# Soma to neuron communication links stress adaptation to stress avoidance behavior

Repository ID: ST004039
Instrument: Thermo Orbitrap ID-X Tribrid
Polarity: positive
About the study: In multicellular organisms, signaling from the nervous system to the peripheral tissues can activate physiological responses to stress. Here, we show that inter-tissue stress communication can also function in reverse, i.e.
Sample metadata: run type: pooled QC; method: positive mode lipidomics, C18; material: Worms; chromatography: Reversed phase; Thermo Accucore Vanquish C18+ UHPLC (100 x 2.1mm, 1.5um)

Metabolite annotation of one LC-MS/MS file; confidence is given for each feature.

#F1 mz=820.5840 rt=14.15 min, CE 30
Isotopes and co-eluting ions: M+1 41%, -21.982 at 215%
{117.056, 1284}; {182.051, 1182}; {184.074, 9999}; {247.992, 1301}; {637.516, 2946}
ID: Ion formula C45H84NNaO8P+; adduct and structure open. Class: Glycerophospholipids. Another ion of the same compound would help confirm this. Confidence 0.92.
Peak formulas, by exact mass: 247.992 C5H8NNaO7P+; 117.056 C8H7N+•

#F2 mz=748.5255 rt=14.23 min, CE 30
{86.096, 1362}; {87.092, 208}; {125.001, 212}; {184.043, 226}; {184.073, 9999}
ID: Ion formula C41H76NNaO7P+; adduct and structure open. Class: Glycerophospholipids. Another ion of the same compound would help confirm this. Confidence 0.96.
Peak formulas, by exact mass: 86.096 C5H12N+

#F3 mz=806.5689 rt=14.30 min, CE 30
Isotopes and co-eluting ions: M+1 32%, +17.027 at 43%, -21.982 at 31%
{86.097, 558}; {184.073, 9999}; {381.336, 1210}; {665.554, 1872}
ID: Ion formula C46H81NO8P+; adduct and structure open. Class: Glycerophospholipids. Confidence 0.93.
Peak formulas, by exact mass: 381.336 C24H45O3+; 184.073 C5H15NO4P+; 86.097 C5H12N+

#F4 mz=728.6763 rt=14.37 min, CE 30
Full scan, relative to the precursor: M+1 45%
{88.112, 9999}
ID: Formula only (level 4): ion C44H90NO6+; adduct uncertain.

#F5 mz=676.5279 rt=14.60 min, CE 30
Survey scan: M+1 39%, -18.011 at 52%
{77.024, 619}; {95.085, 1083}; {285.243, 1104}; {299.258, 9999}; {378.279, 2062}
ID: Ion formula C37H75NO7P+; adduct and structure open. Class: Glycerophospholipids. Confidence 0.98.
Peak formulas, by exact mass: 299.258 C18H35O3+; 285.243 C17H33O3+; 95.085 C7H11+

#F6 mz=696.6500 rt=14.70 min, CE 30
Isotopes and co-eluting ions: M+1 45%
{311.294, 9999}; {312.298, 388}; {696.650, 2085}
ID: Ion formula C43H86NO5+; adduct and structure open. Confidence 0.90.
Possible structures for C43H86NO5 [M]+ (probability): 2-hydroxyethyl-methyl-bis(2-octadecanoyloxyethyl)azanium, CCCCCCCCCCCCCCCCCC(=O)OCC[N+](C)(CCO)CCOC(=O)CCCCCCCCCCCCCCCCC (0.26); something else (0.74)
Peak formulas, by exact mass: 696.650 C43H86NO5+ precursor; 311.294 C20H39O2+

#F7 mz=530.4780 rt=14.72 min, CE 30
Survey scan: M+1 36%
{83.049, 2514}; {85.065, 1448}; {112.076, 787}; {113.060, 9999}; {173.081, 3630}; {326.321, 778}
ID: Ion formula C31H64NO5+; adduct and structure open. Confidence 0.95.
Peak formulas, by exact mass: 173.081 C8H13O4+; 113.060 C6H9O2+; 85.065 C5H9O+; 83.049 C5H7O+

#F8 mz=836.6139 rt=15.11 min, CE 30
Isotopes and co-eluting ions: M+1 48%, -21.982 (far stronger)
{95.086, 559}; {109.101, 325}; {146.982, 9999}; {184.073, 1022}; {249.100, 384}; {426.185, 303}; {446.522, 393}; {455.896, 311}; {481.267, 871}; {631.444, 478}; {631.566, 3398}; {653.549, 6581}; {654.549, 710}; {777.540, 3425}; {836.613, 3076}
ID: [M+Na]+ of PC 38:2, C46H88NO8P. Another ion of the same compound would help confirm this. Confidence 0.92.
Peak formulas, by exact mass: 836.613 C46H88NNaO8P+ precursor; 777.540 C43H79NaO8P+ loss of C3H9N; 653.549 C43H73O4+; 631.566 C41H75O4+; 631.444 C36H65NaO5P+; 481.267 C24H43NaO6P+; 146.982 C2H5NaO4P+; 95.086 C7H11+

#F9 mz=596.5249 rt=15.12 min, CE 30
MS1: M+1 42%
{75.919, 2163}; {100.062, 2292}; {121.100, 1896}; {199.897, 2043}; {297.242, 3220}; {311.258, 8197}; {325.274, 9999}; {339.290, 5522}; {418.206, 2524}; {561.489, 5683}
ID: Level 3: DG 33:2 | C36H66O5 | [M+NH4]+.
Peak formulas, by exact mass: 311.258 C19H35O3+; 297.242 C18H33O3+; 121.100 C9H13+

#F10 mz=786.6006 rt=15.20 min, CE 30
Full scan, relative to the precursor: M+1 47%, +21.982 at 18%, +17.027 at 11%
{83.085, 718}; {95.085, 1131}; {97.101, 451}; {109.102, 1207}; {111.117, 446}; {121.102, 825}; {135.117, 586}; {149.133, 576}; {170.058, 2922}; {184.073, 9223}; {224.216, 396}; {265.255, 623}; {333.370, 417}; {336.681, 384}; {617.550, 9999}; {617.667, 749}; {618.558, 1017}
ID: Fragments are those of a phosphatidylcholine. Mass fits PC 36:2, C44H84NO8P, as [M+H]+.
Peak formulas, by exact mass: 617.550 C40H73O4+; 184.073 C5H15NO4P+; 170.058 C4H13NO4P+; 149.133 C11H17+; 135.117 C10H15+; 121.102 C9H13+; 111.117 C8H15+; 109.102 C8H13+; 97.101 C7H13+; 95.085 C7H11+; 83.085 C6H11+

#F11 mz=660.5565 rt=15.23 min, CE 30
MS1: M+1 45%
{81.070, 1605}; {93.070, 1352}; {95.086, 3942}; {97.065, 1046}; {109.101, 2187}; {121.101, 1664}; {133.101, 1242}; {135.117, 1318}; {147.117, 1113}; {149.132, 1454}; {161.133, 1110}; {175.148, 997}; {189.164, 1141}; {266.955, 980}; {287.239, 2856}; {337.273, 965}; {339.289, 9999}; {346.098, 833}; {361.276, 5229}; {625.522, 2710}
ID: Ion formula C41H74NO5+; adduct and structure open. Class: Glycerolipids. Confidence 1.00.
Peak formulas, by exact mass: 361.276 C26H35N+•; 339.289 C21H39O3+; 337.273 C21H37O3+; 189.164 C14H21+; 175.148 C13H19+; 161.133 C12H17+; 149.132 C11H17+; 147.117 C11H15+; 135.117 C10H15+; 133.101 C10H13+; 121.101 C9H13+; 109.101 C8H13+; 97.065 C6H9O+; 95.086 C7H11+; 93.070 C7H9+; 81.070 C6H9+

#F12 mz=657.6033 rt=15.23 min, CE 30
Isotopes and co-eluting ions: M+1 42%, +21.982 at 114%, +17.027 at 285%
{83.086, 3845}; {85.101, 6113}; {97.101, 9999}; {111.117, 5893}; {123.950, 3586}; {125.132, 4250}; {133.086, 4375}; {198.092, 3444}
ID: Ion C40H81O6+, likely [M+H]+ of C40H80O6; structure open. Confidence 0.71.
Peak formulas, by exact mass: 125.132 C9H17+; 111.117 C8H15+; 97.101 C7H13+; 85.101 C6H13+; 83.086 C6H11+

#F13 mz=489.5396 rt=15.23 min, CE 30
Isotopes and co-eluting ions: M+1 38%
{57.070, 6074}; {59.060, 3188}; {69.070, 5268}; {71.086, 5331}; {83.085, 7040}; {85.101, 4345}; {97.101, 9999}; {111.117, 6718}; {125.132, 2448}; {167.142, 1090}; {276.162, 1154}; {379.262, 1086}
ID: Level 4: C35H69+.
Peak formulas, by exact mass: 125.132 C9H17+; 111.117 C8H15+; 97.101 C7H13+; 85.101 C6H13+; 83.085 C6H11+; 71.086 C5H11+; 69.070 C5H9+; 57.070 C4H9+

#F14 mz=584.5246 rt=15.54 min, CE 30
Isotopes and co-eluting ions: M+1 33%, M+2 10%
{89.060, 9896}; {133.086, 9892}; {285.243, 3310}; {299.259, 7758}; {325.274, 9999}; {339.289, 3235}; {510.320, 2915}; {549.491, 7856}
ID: Ion C35H70NO5+, likely [M+NH4]+ of C35H66O5; structure open. Class: Glycerolipids. Confidence 0.99.
Peak formulas, by exact mass: 339.289 C21H39O3+; 325.274 C20H37O3+; 285.243 C17H33O3+

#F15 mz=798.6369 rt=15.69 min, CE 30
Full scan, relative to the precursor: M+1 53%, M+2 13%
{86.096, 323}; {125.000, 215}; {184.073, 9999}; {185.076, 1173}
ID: Ion C46H89NO7P+, likely [M+H]+ of C46H88NO7P; structure open. Class: Glycerophospholipids. Confidence 1.00.
Peak formulas, by exact mass: 184.073 C5H15NO4P+

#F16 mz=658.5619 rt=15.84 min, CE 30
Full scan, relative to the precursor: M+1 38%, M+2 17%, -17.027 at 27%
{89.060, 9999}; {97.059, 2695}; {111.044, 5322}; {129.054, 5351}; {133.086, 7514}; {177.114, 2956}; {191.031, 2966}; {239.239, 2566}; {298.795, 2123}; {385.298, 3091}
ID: Ion formula C38H76NO7+; adduct and structure open. Confidence 0.93.
Peak formulas, by exact mass: 129.054 C6H9O3+; 111.044 C6H7O2+

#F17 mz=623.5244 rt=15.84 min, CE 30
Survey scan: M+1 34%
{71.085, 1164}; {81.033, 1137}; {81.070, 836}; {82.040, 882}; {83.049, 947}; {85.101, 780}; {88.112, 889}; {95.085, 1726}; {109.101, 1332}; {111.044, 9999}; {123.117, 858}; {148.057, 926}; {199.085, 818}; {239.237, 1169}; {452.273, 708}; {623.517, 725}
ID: Ion C38H71O6+, likely [M+H]+ of C38H70O6; structure open. Confidence 0.72.
Possible structures (probability): CCCCCCCCCCCCCCCC(=O)OC1COC2C(OC(=O)CCCCCCCCCCCCCCC)COC12 as [M+H]+ (0.46); CC(C)CCCCCCCCCCCCC(=O)OC(CO)C1OCC(O)C1OC(=O)CCCCCCCCCCCCC(C)C as [M+H-H2O]+ (0.10); CCCCCCCCCCCCCCCC(=O)OC(CO)C1OCC(O)C1OC(=O)CCCCCCCCCCCCCCC as [M+H-H2O]+ (0.08); something else (0.36)
Peak formulas, by exact mass: 623.517 C38H71O6+ precursor; 239.237 C16H31O+; 123.117 C9H15+; 111.044 C6H7O2+; 109.101 C8H13+; 95.085 C7H11+; 85.101 C6H13+; 83.049 C5H7O+; 81.070 C6H9+; 81.033 C5H5O+; 71.085 C5H11+

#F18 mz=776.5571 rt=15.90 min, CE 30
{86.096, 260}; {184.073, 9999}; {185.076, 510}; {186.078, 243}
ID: Ion C45H79NO7P+, likely [M+H]+ of C45H78NO7P; structure open. Class: Glycerophospholipids. Confidence 0.95.
Peak formulas, by exact mass: 184.073 C5H15NO4P+
